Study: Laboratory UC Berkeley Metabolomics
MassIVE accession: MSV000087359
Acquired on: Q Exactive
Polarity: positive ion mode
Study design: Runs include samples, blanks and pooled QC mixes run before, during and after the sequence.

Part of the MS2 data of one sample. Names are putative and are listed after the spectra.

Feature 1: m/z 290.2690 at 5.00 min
peak 290.269 100 [precursor]; peak 242.248 34 [C15H32NO+ loss of CH4O2]; peak 88.076 8 [C4H10NO+]; peak 122.081 8 [C4H12NO3+ loss of C12H24]; peak 74.060 8 [C3H8NO+]; peak 243.251 6; peak 56.050 5 [C3H6N+]; peak 58.066 5 [C3H8N+]; peak 118.086 4 [C5H12NO2+ loss of C11H24O]; peak 57.070 4 [C4H9+]; peak 71.086 3 [C5H11+]; peak 106.086 3 [C4H12NO2+ loss of C12H24O]; peak 272.258 2 [C16H34NO2+ loss of H2O]; peak 90.977 2; peak 107.090 1; peak 104.070 1
Feature 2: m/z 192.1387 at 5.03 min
peak 119.049 100 [C8H7O+ loss of C4H11N]; peak 192.139 77 [precursor]; peak 128.019 29; peak 120.053 9; peak 100.076 8 [C5H10NO+ loss of C7H8]; peak 110.009 7; peak 87.044 6; peak 129.020 5; peak 135.044 4; peak 100.024 4; peak 130.017 3; peak 133.065 3; peak 109.065 3
Feature 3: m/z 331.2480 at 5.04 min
peak 295.227 100 [C18H31O3+ loss of 2 H2O]; peak 128.954 53; peak 277.216 51 [C18H29O2+ loss of 3 H2O]; peak 121.101 35 [C9H13+]; peak 139.112 33 [C9H15O+ loss of C9H20O4]; peak 81.070 27 [C6H9+]; peak 85.101 25 [C6H13+]; peak 95.086 24 [C7H11+]; peak 113.096 23 [C7H13O+]; peak 147.117 21 [C11H15+ loss of C7H20O5]; peak 93.070 20 [C7H9+]; peak 67.055 18 [C5H7+]; peak 71.086 17 [C5H11+]; peak 296.230 17; peak 69.070 17 [C5H9+]; peak 165.127 15 [C11H17O+ loss of C7H18O4]; peak 99.081 14 [C6H11O+]; peak 155.107 12 [C9H15O2+ loss of C9H20O3]; peak 79.054 11 [C6H7+]; peak 141.128 11 [C9H17O+ loss of C9H18O4]; peak 149.060 11 [C9H9O2+ loss of C9H26O3]; peak 119.086 10 [C9H11+]; peak 183.138 9 [C11H19O2+ loss of C7H16O3]; peak 151.112 9 [C10H15O+ loss of C8H20O4]; peak 169.122 9 [C10H17O2+ loss of C8H18O3]; peak 149.096 9 [C10H13O+ loss of C8H22O4]; peak 167.107 9 [C10H15O2+ loss of C8H20O3]; peak 57.070 9 [C4H9+]
Feature 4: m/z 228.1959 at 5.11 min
peak 95.086 100 [C7H11+ loss of C6H15NO2]; peak 109.101 67 [C8H13+ loss of C5H13NO2]; peak 175.148 67 [C13H19+ loss of 2 H2O + NH3]; peak 83.086 44 [C6H11+ loss of C7H15NO2]; peak 81.070 41 [C6H9+ loss of C7H17NO2]; peak 97.101 30 [C7H13+ loss of C6H13NO2]; peak 67.055 29 [C5H7+ loss of C8H19NO2]; peak 193.159 27 [C13H21O+ loss of H2O + NH3]; peak 133.101 24 [C10H13+ loss of C3H13NO2]; peak 69.070 23 [C5H9+ loss of C8H17NO2]; peak 55.055 19 [C4H7+ loss of C9H19NO2]; peak 119.086 18 [C9H11+ loss of C4H15NO2]; peak 147.117 14 [C11H15+ loss of C2H11NO2]; peak 93.070 14 [C7H9+ loss of C6H17NO2]; peak 228.196 11 [precursor]; peak 97.065 11 [C6H9O+ loss of C7H17NO]; peak 176.152 11; peak 111.081 10 [C7H11O+ loss of C6H15NO]; peak 151.148 9 [C11H19+ loss of C2H7NO2]; peak 121.101 8 [C9H13+ loss of C4H13NO2]; peak 123.117 8 [C9H15+ loss of C4H11NO2]; peak 107.086 8 [C8H11+ loss of C5H15NO2]; peak 137.096 8; peak 96.089 8; peak 211.169 8 [C13H23O2+ loss of NH3]; peak 105.070 7 [C8H9+ loss of C5H17NO2]; peak 149.133 7 [C11H17+ loss of C2H9NO2]; peak 90.977 7
Feature 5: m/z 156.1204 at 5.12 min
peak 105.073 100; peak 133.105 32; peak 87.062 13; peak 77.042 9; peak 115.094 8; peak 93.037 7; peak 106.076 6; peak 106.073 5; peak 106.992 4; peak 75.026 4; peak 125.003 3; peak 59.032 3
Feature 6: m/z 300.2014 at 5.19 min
peak 89.060 100 [C4H9O2+]; peak 74.097 74; peak 133.086 56 [C6H13O3+ loss of C6H17NO4]; peak 283.176 31 [C12H27O7+ loss of NH3]; peak 164.930 18; peak 177.113 17; peak 186.912 16; peak 164.921 10; peak 284.179 8; peak 158.893 8; peak 53.893 7; peak 82.871 7; peak 64.085 7; peak 73.931 6; peak 97.988 6
Feature 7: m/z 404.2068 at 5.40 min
peak 105.070 100 [C8H9+]; peak 121.065 44 [C8H9O+]; peak 69.034 12 [C4H5O+]; peak 93.070 8 [C7H9+]; peak 106.073 8; peak 129.055 5 [C6H9O3+]; peak 147.065 5 [C6H11O4+]; peak 111.044 4; peak 122.068 4; peak 83.049 4; peak 85.028 3
Feature 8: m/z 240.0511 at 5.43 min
peak 167.994 100 [C7H6NS2+ loss of C4H8O]; peak 222.040 62 [C11H12NS2+ loss of H2O]; peak 240.051 44 [precursor]; peak 89.060 11; peak 223.044 9; peak 55.055 7 [C4H7+ loss of C7H7NOS2]; peak 73.065 7 [C4H9O+ loss of C7H5NS2]; peak 168.998 7; peak 100.112 7; peak 179.994 6 [C8H6NS2+ loss of C3H8O]; peak 133.086 6; peak 169.990 5; peak 123.081 4 [C8H11O+ loss of C3H3NS2]; peak 73.029 3; peak 121.101 3; peak 159.969 3
Feature 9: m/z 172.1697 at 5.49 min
peak 100.112 100 [C6H14N+ loss of C4H8O]; peak 172.170 75 [precursor]; peak 128.144 28 [C8H18N+ loss of C2H4O]; peak 150.014 18; peak 88.076 14 [C4H10NO+ loss of C6H12]; peak 122.020 12; peak 130.967 9; peak 101.115 9; peak 148.977 8; peak 102.091 8 [C5H12NO+ loss of C5H10]; peak 72.045 7 [C3H6NO+ loss of C7H16]; peak 142.147 7; peak 132.004 7; peak 89.071 6; peak 72.081 5 [C4H10N+ loss of C6H12O]; peak 109.101 5 [C8H13+ loss of C2H9NO]; peak 57.070 5 [C4H9+ loss of C6H13NO]; peak 69.070 3; peak 55.055 3; peak 83.086 3; peak 149.940 3; peak 67.055 3
Feature 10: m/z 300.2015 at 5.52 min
peak 89.060 100 [C4H9O2+ from *CCOCCO]; peak 133.086 55 [C6H13O3+ from *CCOCCOCCO]; peak 283.175 41 [C12H27O7+ loss of NH3]; peak 282.279 19; peak 186.912 14; peak 177.112 11; peak 267.196 8; peak 284.180 8; peak 270.958 8; peak 164.930 8; peak 218.786 8; peak 88.030 7; peak 97.065 7 [C6H9O+]; peak 149.096 7 [C10H13O+ loss of C2H17NO6]; peak 123.899 6; peak 70.080 6; peak 69.070 6 [C5H9+]; peak 55.908 5
Feature 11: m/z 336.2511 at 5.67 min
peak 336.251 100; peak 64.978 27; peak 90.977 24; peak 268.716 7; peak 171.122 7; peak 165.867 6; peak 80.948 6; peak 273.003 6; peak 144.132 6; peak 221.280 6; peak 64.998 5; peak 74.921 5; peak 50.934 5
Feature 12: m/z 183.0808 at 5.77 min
peak 105.034 100 [C7H5O+ benzoyl]; peak 183.081 19 [precursor]; peak 113.964 16; peak 106.037 8; peak 141.959 4; peak 131.974 3
Feature 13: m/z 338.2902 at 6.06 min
peak 89.060 100; peak 133.086 51; peak 195.123 37 [C8H19O5+ loss of C9H21N]; peak 321.264 27 [C17H37O5+ loss of NH3]; peak 71.086 27 [C5H11+]; peak 85.101 20 [C6H13+]; peak 57.070 10 [C4H9+]; peak 322.266 7; peak 177.113 7; peak 135.003 6; peak 215.201 5; peak 202.894 4; peak 111.117 4 [C8H15+]; peak 294.098 4; peak 86.886 4; peak 137.058 4; peak 74.096 4; peak 141.046 4; peak 104.070 4; peak 103.911 3; peak 68.948 3; peak 69.013 3; peak 68.885 3
Feature 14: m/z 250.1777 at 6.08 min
peak 250.178 100 [precursor]; peak 89.060 23; peak 107.070 17; peak 57.070 9 [C4H9+ loss of C9H16NNaO2]; peak 71.086 9 [C5H11+ loss of C8H14NNaO2]; peak 95.085 8 [C7H11+ loss of C6H14NNaO2]; peak 87.044 7 [C4H7O2+ loss of C9H18NNa]; peak 90.977 6; peak 194.944 6; peak 215.041 5; peak 98.984 5; peak 132.924 5; peak 244.211 5; peak 232.751 5
Feature 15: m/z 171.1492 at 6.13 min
peak 100.112 100 [C6H14N+ loss of C3H5NO]; peak 89.071 27 [C3H9N2O+ loss of C6H10]; peak 171.149 26 [precursor]; peak 72.045 13 [C3H6NO+ loss of C6H13N]; peak 101.116 9; peak 148.977 7; peak 111.080 6 [C7H11O+ loss of C2H8N2]; peak 83.086 6 [C6H11+ loss of C3H8N2O]; peak 72.081 5 [C4H10N+ loss of C5H9NO]; peak 150.014 5; peak 128.144 5 [C8H18N+ loss of HNCO]; peak 88.953 4; peak 130.967 4; peak 130.061 3; peak 109.101 3
Feature 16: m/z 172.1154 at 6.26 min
peak 100.112 100 [C6H14N+ loss of C3H4S]; peak 57.070 93 [C4H9+ loss of C5H9NS]; peak 59.991 26 [CH2NS+ loss of C8H16]; peak 128.144 22 [C8H18N+ loss of CS]; peak 89.071 21; peak 116.053 21 [C5H10NS+ loss of C4H8]; peak 72.045 13; peak 150.014 9; peak 101.116 9; peak 122.020 6; peak 109.101 6 [C8H13+ loss of CH5NS]; peak 72.081 6 [C4H10N+ loss of C5H8S]; peak 132.004 6; peak 148.977 5; peak 83.086 5 [C6H11+ loss of C3H7NS]; peak 55.055 5 [C4H7+ loss of C5H11NS]; peak 111.081 5; peak 131.930 4; peak 172.112 4; peak 130.967 4; peak 67.055 4; peak 58.074 3; peak 149.941 3
Feature 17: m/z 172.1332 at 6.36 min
peak 100.112 100; peak 109.101 82 [C8H13+ loss of CH5NO2]; peak 67.055 40 [C5H7+ loss of C4H11NO2]; peak 128.144 16; peak 89.071 15; peak 155.107 13 [C9H15O2+ loss of NH3]; peak 72.045 11; peak 101.116 9; peak 110.105 8; peak 83.086 8 [C6H11+ loss of C3H7NO2]; peak 150.014 7; peak 130.967 6; peak 119.086 6 [C9H11+ loss of 2 H2O + NH3]; peak 137.097 6 [C9H13O+ loss of H2O + NH3]; peak 95.086 5 [C7H11+ loss of C2H7NO2]; peak 111.081 4; peak 112.084 4; peak 100.025 3; peak 80.933 3; peak 57.070 3; peak 148.977 3; peak 79.900 3
Feature 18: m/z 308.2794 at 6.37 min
peak 89.060 100; peak 151.097 99 [C6H15O4+ loss of C10H23N]; peak 90.977 21; peak 71.086 20 [C5H11+]; peak 85.101 19 [C6H13+]; peak 57.070 17 [C4H9+]; peak 133.086 13; peak 152.100 6; peak 142.069 6; peak 291.254 5 [C16H35O4+ loss of NH3]; peak 107.070 4 [C4H11O3+]; peak 268.300 3; peak 203.014 3
Feature 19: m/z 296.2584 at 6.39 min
peak 57.070 100 [C4H9+]; peak 279.232 68 [C18H31O2+ loss of NH3]; peak 127.112 51 [C8H15O+ loss of C10H19NO]; peak 95.086 50 [C7H11+]; peak 81.070 46 [C6H9+]; peak 90.977 44; peak 109.101 39 [C8H13+ loss of C10H21NO2]; peak 169.122 38 [C10H17O2+ loss of C8H17N]; peak 67.055 35 [C5H7+]; peak 71.086 35 [C5H11+]; peak 87.044 30 [C4H7O2+]; peak 121.101 30 [C9H13+ loss of C9H21NO2]; peak 135.117 30 [C10H15+ loss of C8H19NO2]; peak 141.128 29 [C9H17O+ loss of C9H17NO]; peak 69.070 23 [C5H9+]; peak 83.086 23 [C6H11+]; peak 280.236 20; peak 183.138 19 [C11H19O2+ loss of C7H15N]; peak 123.117 18 [C9H15+ loss of C9H19NO2]; peak 97.101 17 [C7H13+ loss of C11H21NO2]; peak 93.070 15 [C7H9+]; peak 261.222 15 [C18H29O+ loss of H2O + NH3]; peak 137.096 14 [C9H13O+ loss of C9H21NO]; peak 296.259 13 [precursor]; peak 119.086 13 [C9H11+ loss of C9H23NO2]; peak 79.054 12 [C6H7+]; peak 142.159 12 [C9H20N+ loss of C9H14O2]; peak 80.948 11
Feature 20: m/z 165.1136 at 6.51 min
peak 124.087 100 [C6H10N3+ loss of C2H3N]; peak 84.960 50; peak 148.087 20 [C8H10N3+ loss of NH3]; peak 83.061 20 [C4H7N2+ loss of C4H6N2]; peak 107.060 20 [C6H7N2+ loss of C2H6N2]; peak 165.114 18 [precursor]; peak 59.061 9 [C2H7N2+ loss of C6H6N2]; peak 125.071 8; peak 102.970 6; peak 87.044 5; peak 125.090 4; peak 91.889 4

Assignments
1 (290.2690): Ion formula C16H36NO3+; adduct and structure open. Class: Organonitrogen compounds.
2 (192.1387): Ion formula C12H18NO+; adduct and structure open. Class: Benzene and substituted derivatives.
3 (331.2480): Likely formula C18H34O5 ([M+H]+, ion C18H35O5+).
4 (228.1959): Ion formula C13H26NO2+; adduct and structure open. Class: Fatty Acyls.
5 (156.1204): No annotation.
6 (300.2014): Ion formula C12H30NO7+; adduct and structure open. Class: Organooxygen compounds.
7 (404.2068): Likely formula C22H26O6 ([M+NH4]+, ion C22H30NO6+).
Candidates for C22H26O6 [M+NH4]+, with the chance of each: Cc1ccc(C2OC3COC(c4ccc(C)cc4)OC3C(C(O)CO)O2)cc1 (0.47) | Cc1ccc(C2OCC(C(O)C(O)C3COC(c4ccc(C)cc4)O3)O2)cc1 (0.09) | Cc1ccccc1C1OC2COC(c3ccccc3C)OC2C(C(O)CO)O1 (0.04) | Cc1ccc(C2OCC(C3OC(c4ccc(C)cc4)OC3C(O)CO)O2)cc1 (0.03) | none of these (0.37)
8 (240.0511): Likely formula C11H13NOS2 ([M+H]+, ion C11H14NOS2+). Class: Benzothiazoles.
Candidates for C11H13NOS2 [M+H]+, with the chance of each: 3-(1,3-benzothiazol-2-ylsulfanyl)butan-2-ol, CC(O)C(C)Sc1nc2ccccc2s1 (0.23) | 1-(1,3-benzothiazol-2-ylsulfanyl)butan-2-ol, CCC(O)CSc1nc2ccccc2s1 (0.16) | 4-(1,3-benzothiazol-2-ylsulfanyl)butan-2-ol, CC(O)CCSc1nc2ccccc2s1 (0.05) | none of these (0.56)
9 (172.1697): Likely formula C10H21NO ([M+H]+, ion C10H22NO+).
Candidates for C10H21NO [M+H]+, with the chance of each: N,N-Dimethyloctanamide, CCCCCCCC(=O)N(C)C (0.08) | N-pentylpentanamide, CCCCCNC(=O)CCCC (0.05) | Decanamide, CCCCCCCCCC(N)=O (0.05) | none of these (0.82)
10 (300.2015): [M+NH4]+ of C12H26O7: Hexaethylene glycol, OCCOCCOCCOCCOCCOCCO. Class: Organooxygen compounds.
Candidates for C12H26O7 [M+NH4]+, with the chance of each: Hexaethylene glycol, OCCOCCOCCOCCOCCOCCO (0.93) | none of these (0.07)
11 (336.2511): Not annotated.
12 (183.0808): [M+H]+ of C13H10O: Benzophenone, O=C(c1ccccc1)c1ccccc1. Class: Benzene and substituted derivatives.
Candidates for C13H10O [M+H]+, with the chance of each: Benzophenone, O=C(c1ccccc1)c1ccccc1 (0.95) | none of these (0.05)
13 (338.2902): Likely formula C17H36O5 ([M+NH4]+, ion C17H40NO5+). Class: Organooxygen compounds.
Candidates for C17H36O5 [M+NH4]+, with the chance of each: 2-[2-[2-(2-nonoxyethoxy)ethoxy]ethoxy]ethanol, CCCCCCCCCOCCOCCOCCOCCO (0.29) | 2-[2-[2-[2-(7-methyloctoxy)ethoxy]ethoxy]ethoxy]ethanol, CC(C)CCCCCCOCCOCCOCCOCCO (0.18) | 2-[2-[2-[2-(6-methyloctoxy)ethoxy]ethoxy]ethoxy]ethanol, CCC(C)CCCCCOCCOCCOCCOCCO (0.09) | none of these (0.44)
14 (250.1777): Ion formula C13H25NNaO2+; adduct and structure open. This ion alone may not settle the call.
15 (171.1492): Likely formula C9H18N2O ([M+H]+, ion C9H19N2O+).
Candidates for C9H18N2O [M+H]+, with the chance of each: 3-amino-N-cyclohexylpropanamide, NCCC(=O)NC1CCCCC1 (0.04) | 1-Cyclohexyl-3-ethylurea, CCNC(=O)NC1CCCCC1 (0.04) | 2-amino-N-cyclohexylpropanamide, CC(N)C(=O)NC1CCCCC1 (0.03) | none of these (0.89)
16 (172.1154): Ion formula C9H18NS+; adduct and structure open. Class: Isothiocyanates. Possibly formed in the source.
17 (172.1332): Ion formula C9H18NO2+; adduct and structure open.
18 (308.2794): Likely formula C16H34O4 ([M+NH4]+, ion C16H38NO4+). Class: Organooxygen compounds.
Candidates for C16H34O4 [M+NH4]+, with the chance of each: 2-[2-(2-decoxyethoxy)ethoxy]ethanol, CCCCCCCCCCOCCOCCOCCO (0.49) | 2-[2-[2-(8-methylnonoxy)ethoxy]ethoxy]ethanol, CC(C)CCCCCCCOCCOCCOCCO (0.14) | 2-[2-[2-(3-methylnonoxy)ethoxy]ethoxy]ethanol, CCCCCCC(C)CCOCCOCCOCCO (0.06) | 2-[2-[2-(7-methylnonoxy)ethoxy]ethoxy]ethanol, CCC(C)CCCCCCOCCOCCOCCO (0.04) | none of these (0.27)
19 (296.2584): Ion formula C18H34NO2+; adduct and structure open.
20 (165.1136): Ion formula C8H13N4+; adduct and structure open.
